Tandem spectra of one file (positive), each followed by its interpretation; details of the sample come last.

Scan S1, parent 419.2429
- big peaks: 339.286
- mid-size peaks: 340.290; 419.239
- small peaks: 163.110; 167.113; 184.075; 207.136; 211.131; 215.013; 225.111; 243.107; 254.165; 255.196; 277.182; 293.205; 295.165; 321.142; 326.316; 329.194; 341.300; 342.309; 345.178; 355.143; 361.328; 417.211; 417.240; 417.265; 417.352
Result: Likely formula C19H40O6S ([M+Na]+, ion C19H40NaO6S+). Observed at 430 s.
Structure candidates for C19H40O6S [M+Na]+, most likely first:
- 2-(2-pentadecoxyethoxy)ethyl hydrogen sulfate, CCCCCCCCCCCCCCCOCCOCCOS(=O)(=O)O, p=0.19
- 1,3-bis(2-ethylhexoxy)propan-2-yl hydrogen sulfate, CCCCC(CC)COCC(COCC(CC)CCCC)OS(=O)(=O)O, p=0.07
- [(2R)-3-hexadecoxy-2-hydroxypropyl] hydrogen sulfate, CCCCCCCCCCCCCCCCOCC(O)COS(=O)(=O)O, p=0.06
- 1,3-bis(6-methylheptoxy)propan-2-yl hydrogen sulfate, CC(C)CCCCCOCC(COCCCCCC(C)C)OS(=O)(=O)O, p=0.05
- something else, p=0.63

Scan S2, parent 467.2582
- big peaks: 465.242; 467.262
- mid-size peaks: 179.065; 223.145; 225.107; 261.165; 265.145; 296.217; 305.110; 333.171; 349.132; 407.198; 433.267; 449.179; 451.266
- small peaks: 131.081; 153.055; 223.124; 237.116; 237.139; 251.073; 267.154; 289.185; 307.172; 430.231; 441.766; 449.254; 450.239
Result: Assigned ions: 433.267 C22H34FN6O2+, 407.198 C19H28FN6OS+, 305.110 C16H18FN2OS+, 289.185 C13H26FN4S+, 131.081 C5H11N2O2+. Ion C22H36FN6O2S+; neutral C22H35FN6O2S, RDBE 8; structure open. Observed at 211 s.

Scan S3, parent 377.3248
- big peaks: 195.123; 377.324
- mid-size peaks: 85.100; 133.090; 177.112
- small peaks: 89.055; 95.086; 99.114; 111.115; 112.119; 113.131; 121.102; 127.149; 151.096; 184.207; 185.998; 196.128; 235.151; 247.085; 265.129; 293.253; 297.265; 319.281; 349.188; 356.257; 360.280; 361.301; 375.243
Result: Fragment formulas: 319.281 C18H39O4+, 195.123 C8H19O5+, 127.149 C9H19+, 85.100 C6H13+. Likely formula C21H44O5 ([M+H]+, ion C21H45O5+). Observed at 403 s.
Structure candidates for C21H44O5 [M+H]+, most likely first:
- 2-[2-[2-(2-tridecoxyethoxy)ethoxy]ethoxy]ethanol, CCCCCCCCCCCCCOCCOCCOCCOCCO, p=0.37
- 2-[2-[2-(2-tridecan-5-yloxyethoxy)ethoxy]ethoxy]ethanol, CCCCCCCCC(CCCC)OCCOCCOCCOCCO, p=0.07
- 1-[2-[2-[2-(2-pentoxyethoxy)ethoxy]ethoxy]ethoxy]octane, CCCCCCCCOCCOCCOCCOCCOCCCCC, p=0.07
- 2-[2-[2-(2-tridecan-6-yloxyethoxy)ethoxy]ethoxy]ethanol, CCCCCCCC(CCCCC)OCCOCCOCCOCCO, p=0.05
- 1-[2-[2-[2-(2-hexoxyethoxy)ethoxy]ethoxy]ethoxy]heptane, CCCCCCCOCCOCCOCCOCCOCCCCCC, p=0.05
- something else, p=0.39

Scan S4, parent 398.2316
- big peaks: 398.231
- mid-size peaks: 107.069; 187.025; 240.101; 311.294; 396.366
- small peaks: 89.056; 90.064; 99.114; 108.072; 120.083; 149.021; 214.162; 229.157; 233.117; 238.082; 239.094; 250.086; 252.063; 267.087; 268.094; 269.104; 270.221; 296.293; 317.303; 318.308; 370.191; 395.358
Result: Fragments: 270.221 C19H28N+, 268.094 C16H14NO3+, 240.101 C15H14NO2+, 233.117 C14H17O3+, 107.069 C4H11O3+. [M+H]+ of C24H31NO4: Diethylamino hydroxybenzoyl hexyl benzoate, CCCCCCOC(=O)c1ccccc1C(=O)c1ccc(N(CC)CC)cc1O, or an isomer much like it. Observed at 431 s.
Structure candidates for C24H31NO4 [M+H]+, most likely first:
- Diethylamino hydroxybenzoyl hexyl benzoate, CCCCCCOC(=O)c1ccccc1C(=O)c1ccc(N(CC)CC)cc1O, p=0.42
- hexyl 2-[3-(diethylamino)-2-hydroxybenzoyl]benzoate, CCCCCCOC(=O)c1ccccc1C(=O)c1cccc(N(CC)CC)c1O, p=0.07
- something else, p=0.51

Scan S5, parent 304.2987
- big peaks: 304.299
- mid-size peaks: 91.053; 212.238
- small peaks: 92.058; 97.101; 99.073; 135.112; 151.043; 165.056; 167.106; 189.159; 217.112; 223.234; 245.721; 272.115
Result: Main product ions: 212.238 C14H30N+, 97.101 C7H13+, 91.053 C7H7+. The ion is C21H38N+. Class: Benzene and substituted derivatives. Observed at 356 s.

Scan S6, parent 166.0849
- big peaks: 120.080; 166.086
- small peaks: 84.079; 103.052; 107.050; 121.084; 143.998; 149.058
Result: [M+H]+ of C9H11NO2: Phenylalanine, NC(Cc1ccccc1)C(=O)O. Observed at 46 s.
Structure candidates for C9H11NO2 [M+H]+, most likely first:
- Phenylalanine, NC(Cc1ccccc1)C(=O)O, p=0.93
- something else, p=0.07

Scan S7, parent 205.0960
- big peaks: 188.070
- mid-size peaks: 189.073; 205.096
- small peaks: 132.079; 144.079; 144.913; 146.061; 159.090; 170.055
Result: The ion is C11H13N2O2+. Observed at 83 s.

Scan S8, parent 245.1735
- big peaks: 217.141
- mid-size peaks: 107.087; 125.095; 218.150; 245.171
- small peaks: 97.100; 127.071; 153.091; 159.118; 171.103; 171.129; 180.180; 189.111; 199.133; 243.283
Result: Formula C13H24O4, ion [M+H]+. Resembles Diethyl azelate (CCOC(=O)CCCCCCCC(=O)OCC) but not peak for peak; possibly an isomer. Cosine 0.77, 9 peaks. Observed at 341 s.

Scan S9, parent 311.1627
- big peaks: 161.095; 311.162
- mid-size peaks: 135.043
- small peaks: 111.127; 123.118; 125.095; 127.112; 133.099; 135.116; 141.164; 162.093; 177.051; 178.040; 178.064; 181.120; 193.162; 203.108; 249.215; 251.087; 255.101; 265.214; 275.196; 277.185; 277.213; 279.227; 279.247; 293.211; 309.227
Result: Peaks explained: 255.101 C16H15O3+, 161.095 C11H13O+, 135.043 C8H7O2+. [M+H]+ of C20H22O3: Avobenzone, COc1ccc(C(=O)CC(=O)c2ccc(C(C)(C)C)cc2)cc1. Class: Linear 1,3-diarylpropanoids. Observed at 432 s.
Structure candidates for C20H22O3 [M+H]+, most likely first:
- Avobenzone, COc1ccc(C(=O)CC(=O)c2ccc(C(C)(C)C)cc2)cc1, p=0.93
- something else, p=0.07

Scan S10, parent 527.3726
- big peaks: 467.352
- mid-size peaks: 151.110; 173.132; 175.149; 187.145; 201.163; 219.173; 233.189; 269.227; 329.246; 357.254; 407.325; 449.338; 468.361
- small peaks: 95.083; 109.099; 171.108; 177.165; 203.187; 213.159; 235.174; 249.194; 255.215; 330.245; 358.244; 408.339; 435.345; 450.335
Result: The ion is C33H51O5+. Observed at 479 s.
Structure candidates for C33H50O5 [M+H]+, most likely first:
- COC(=O)C12CCC3(C)C(=CCC4C5(C)CCC(=O)C(C)(C)C5CCC43C)C1CC(C)(C)C(OC(C)=O)C2, p=0.06
- COC(=O)C12CCC(C)=C(C=CC34OC3(C)CCC3C(C)(C)C(OC(C)=O)CCC34C)C1CC(C)(C)CC2, p=0.05
- something else, p=0.89

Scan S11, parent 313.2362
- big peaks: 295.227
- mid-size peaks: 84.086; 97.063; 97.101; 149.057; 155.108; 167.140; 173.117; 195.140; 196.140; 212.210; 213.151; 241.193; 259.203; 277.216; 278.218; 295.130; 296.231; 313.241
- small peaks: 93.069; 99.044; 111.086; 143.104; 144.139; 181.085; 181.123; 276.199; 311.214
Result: Fragment formulas: 295.227 C18H31O3+, 277.216 C18H29O2+, 173.117 C9H17O3+. The ion is C18H33O4+. Observed at 251 s.

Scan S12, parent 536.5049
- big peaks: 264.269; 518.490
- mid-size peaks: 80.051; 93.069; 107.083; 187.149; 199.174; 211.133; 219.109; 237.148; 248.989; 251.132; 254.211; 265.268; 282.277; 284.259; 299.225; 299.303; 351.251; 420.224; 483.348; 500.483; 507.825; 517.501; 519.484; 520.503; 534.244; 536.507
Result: Assigned ions: 518.490 C34H64NO2+, 282.277 C18H36NO+, 264.269 C18H34N+. Cer 18:1;O2/16:1, C34H65NO3, [M+H]+; ceramide by its class-specific fragments. Observed at 572 s.

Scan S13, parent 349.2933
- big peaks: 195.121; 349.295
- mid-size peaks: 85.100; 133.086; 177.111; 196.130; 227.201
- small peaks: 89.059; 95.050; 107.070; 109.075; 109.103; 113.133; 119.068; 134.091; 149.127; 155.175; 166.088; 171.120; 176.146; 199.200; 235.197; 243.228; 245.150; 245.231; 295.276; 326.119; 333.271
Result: Fragment formulas: 195.121 C8H19O5+, 107.070 C4H11O3+, 95.050 C6H7O+, 85.100 C6H13+. Likely formula C19H40O5 ([M+H]+, ion C19H41O5+). Observed at 380 s.
Structure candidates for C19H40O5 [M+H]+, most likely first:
- 2-[2-[2-(2-undecoxyethoxy)ethoxy]ethoxy]ethanol, CCCCCCCCCCCOCCOCCOCCOCCO, p=0.37
- 2-[2-[2-[2-(3-methyldecoxy)ethoxy]ethoxy]ethoxy]ethanol, CCCCCCCC(C)CCOCCOCCOCCOCCO, p=0.07
- 2-[2-[2-[2-(2-methyldecoxy)ethoxy]ethoxy]ethoxy]ethanol, CCCCCCCCC(C)COCCOCCOCCOCCO, p=0.06
- 2-[2-[2-[2-(7-methyldecoxy)ethoxy]ethoxy]ethoxy]ethanol, CCCC(C)CCCCCCOCCOCCOCCOCCO, p=0.04
- 2-[2-[2-[2-(2-ethylnonoxy)ethoxy]ethoxy]ethoxy]ethanol, CCCCCCCC(CC)COCCOCCOCCOCCO, p=0.03
- something else, p=0.43

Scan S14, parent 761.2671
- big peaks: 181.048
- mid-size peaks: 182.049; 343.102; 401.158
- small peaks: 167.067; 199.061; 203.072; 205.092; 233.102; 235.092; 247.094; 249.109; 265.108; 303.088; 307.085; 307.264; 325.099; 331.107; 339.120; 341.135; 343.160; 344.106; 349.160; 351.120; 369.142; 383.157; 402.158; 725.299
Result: Fragment formulas: 343.102 C15H19O9+, 181.048 C9H9O4+. The ion is C37H45O17+. Class: Lignan glycosides. Observed at 215 s.

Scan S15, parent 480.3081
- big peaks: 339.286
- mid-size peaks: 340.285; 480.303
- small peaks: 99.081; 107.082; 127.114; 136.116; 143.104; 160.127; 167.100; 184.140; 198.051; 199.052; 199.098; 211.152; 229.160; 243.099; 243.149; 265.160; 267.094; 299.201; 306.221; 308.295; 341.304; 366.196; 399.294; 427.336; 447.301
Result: Main product ions: 341.304 C21H41O3+, 340.285 C20H38NO3+, 339.286 C21H39O3+, 99.081 C6H11O+. Lipid: LPE 18:1 (C23H46NO7P, [M+H]+). Observed at 354 s.

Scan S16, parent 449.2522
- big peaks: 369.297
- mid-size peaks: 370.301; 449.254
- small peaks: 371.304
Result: The ion is C20H42NaO7S+. May be an in-source fragment. Observed at 403 s.

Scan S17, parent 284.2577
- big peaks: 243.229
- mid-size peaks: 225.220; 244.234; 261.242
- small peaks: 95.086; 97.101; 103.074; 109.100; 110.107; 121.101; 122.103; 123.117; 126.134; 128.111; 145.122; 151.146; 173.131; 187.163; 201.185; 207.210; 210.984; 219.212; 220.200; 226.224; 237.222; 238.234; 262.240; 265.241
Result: Assigned ions: 243.229 C15H31O2+, 225.220 C15H29O+, 95.086 C7H11+. The ion is C17H34NO2+. Observed at 441 s.

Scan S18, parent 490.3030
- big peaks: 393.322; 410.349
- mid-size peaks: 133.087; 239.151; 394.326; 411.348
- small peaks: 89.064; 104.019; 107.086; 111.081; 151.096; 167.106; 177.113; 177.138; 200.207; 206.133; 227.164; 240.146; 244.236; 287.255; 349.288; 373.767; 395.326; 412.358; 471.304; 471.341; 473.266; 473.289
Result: Peaks explained: 393.322 C21H45O6+, 177.113 C8H17O4+, 133.087 C6H13O3+. Likely formula C21H44O9S ([M+NH4]+, ion C21H48NO9S+). Observed at 340 s.
Structure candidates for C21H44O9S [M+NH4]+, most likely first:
- CCCCCCCCCCCOCCOCCOCCOCCOCCOS(=O)(=O)O (in silico), p=0.17
- something else, p=0.83

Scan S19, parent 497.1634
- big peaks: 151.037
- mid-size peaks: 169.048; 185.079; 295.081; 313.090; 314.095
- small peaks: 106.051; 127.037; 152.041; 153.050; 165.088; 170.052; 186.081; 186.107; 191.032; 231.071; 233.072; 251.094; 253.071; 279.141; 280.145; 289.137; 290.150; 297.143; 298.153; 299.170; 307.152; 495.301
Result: Fragment formulas: 313.090 C14H17O8+, 169.048 C8H9O4+, 151.037 C8H7O3+. Likely formula C23H28O12 ([M+H]+, ion C23H29O12+). Observed at 198 s.
Structure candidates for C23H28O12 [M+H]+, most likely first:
- COc1cc(C(=O)OCC2OC(Oc3cc(OC)c(OC)c(OC)c3)C(O)C(O)C2O)ccc1O, p=0.44
- something else, p=0.56

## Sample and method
Species: Homo sapiens
Acquired on: maXis
Preparation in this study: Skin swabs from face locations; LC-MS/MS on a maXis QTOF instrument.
Study design: Skin swabs from the faces of 6 volunteers were profiled by MS/MS before and during daily use of a facial cleanser. Samples came from several face locations at a washout baseline and at several times after first use and after 2 weeks of use. The design tests how the cleanser changes the skin chemistry over time.
Material: facial skin swab
Treatment: Colgate facial cleanser
Time: day 1, 0 hours after first use
Project: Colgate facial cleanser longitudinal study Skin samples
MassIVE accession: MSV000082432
